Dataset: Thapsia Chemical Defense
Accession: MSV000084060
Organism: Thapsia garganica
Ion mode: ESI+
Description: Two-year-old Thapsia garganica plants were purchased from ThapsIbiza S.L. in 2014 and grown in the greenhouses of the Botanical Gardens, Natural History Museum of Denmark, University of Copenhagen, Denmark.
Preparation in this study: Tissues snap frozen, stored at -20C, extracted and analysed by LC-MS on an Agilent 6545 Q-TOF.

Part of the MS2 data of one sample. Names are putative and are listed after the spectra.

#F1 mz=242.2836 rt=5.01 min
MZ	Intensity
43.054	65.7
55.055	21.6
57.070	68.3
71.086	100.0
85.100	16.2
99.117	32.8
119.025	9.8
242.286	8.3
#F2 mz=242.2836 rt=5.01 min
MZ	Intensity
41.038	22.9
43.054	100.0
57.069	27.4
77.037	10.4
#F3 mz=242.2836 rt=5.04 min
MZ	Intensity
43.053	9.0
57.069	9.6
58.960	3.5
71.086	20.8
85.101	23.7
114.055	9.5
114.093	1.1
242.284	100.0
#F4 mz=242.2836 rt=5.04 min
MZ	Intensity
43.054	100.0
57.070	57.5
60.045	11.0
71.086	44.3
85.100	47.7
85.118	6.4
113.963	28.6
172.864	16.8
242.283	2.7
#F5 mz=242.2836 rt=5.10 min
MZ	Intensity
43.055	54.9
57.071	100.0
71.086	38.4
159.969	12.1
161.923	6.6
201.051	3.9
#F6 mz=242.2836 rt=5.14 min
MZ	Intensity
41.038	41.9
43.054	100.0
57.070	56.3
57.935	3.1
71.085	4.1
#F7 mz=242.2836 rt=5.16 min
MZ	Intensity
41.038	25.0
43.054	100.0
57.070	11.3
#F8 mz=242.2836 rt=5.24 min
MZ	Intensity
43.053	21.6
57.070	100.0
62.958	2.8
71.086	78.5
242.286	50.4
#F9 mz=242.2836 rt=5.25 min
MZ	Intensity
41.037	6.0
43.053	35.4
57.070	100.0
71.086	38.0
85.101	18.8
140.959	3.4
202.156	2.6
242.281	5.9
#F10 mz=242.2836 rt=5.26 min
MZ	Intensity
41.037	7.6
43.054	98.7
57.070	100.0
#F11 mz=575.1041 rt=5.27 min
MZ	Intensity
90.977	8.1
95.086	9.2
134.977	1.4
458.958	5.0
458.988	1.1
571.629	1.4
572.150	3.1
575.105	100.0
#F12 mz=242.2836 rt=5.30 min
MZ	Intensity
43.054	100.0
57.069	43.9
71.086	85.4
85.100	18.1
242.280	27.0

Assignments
F1 (242.2836): Ion formula C16H36N+; adduct and structure open. Likely class: Organonitrogen compounds.
Peak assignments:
43.054 C3H7+
55.055 C4H7+
57.070 C4H9+
71.086 C5H11+
85.100 C6H13+
99.117 C7H15+
242.286 C16H36N+ precursor
F2 (242.2836): Ion formula C16H36N+; adduct and structure open. Likely class: Organonitrogen compounds.
Peak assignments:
41.038 C3H5+
43.054 C3H7+
57.069 C4H9+
F3 (242.2836): Ion formula C16H36N+; adduct and structure open. Likely class: Organonitrogen compounds.
Peak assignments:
43.053 C3H7+
57.069 C4H9+
71.086 C5H11+
85.101 C6H13+
242.284 C16H36N+ precursor
F4 (242.2836): Ion formula C16H36N+; adduct and structure open. Likely class: Organonitrogen compounds.
Peak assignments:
43.054 C3H7+
57.070 C4H9+
71.086 C5H11+
85.100 C6H13+
242.283 C16H36N+ precursor
F5 (242.2836): Ion formula C16H36N+; adduct and structure open. Likely class: Organonitrogen compounds.
Peak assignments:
43.055 C3H7+
57.071 C4H9+
71.086 C5H11+
F6 (242.2836): Ion formula C16H36N+; adduct and structure open. Likely class: Organonitrogen compounds.
Peak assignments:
41.038 C3H5+
43.054 C3H7+
57.070 C4H9+
71.085 C5H11+
F7 (242.2836): Ion formula C16H36N+; adduct and structure open. Likely class: Organonitrogen compounds.
Peak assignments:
41.038 C3H5+
43.054 C3H7+
57.070 C4H9+
F8 (242.2836): Ion formula C16H36N+; adduct and structure open. Likely class: Organonitrogen compounds.
Peak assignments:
43.053 C3H7+
57.070 C4H9+
71.086 C5H11+
242.286 C16H36N+ precursor
F9 (242.2836): Ion formula C16H36N+; adduct and structure open. Likely class: Organonitrogen compounds.
Peak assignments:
43.053 C3H7+
57.070 C4H9+
71.086 C5H11+
85.101 C6H13+
F10 (242.2836): Ion formula C16H36N+; adduct and structure open. Likely class: Organonitrogen compounds.
Peak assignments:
43.054 C3H7+
57.070 C4H9+
F11 (575.1041): Level 4: C23H18F3N8O5S+.
Peak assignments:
95.086 C7H11+
575.105 C23H18F3N8O5S+ precursor
F12 (242.2836): Ion formula C16H36N+; adduct and structure open. Likely class: Organonitrogen compounds.
Peak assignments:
43.054 C3H7+
57.069 C4H9+
71.086 C5H11+
85.100 C6H13+
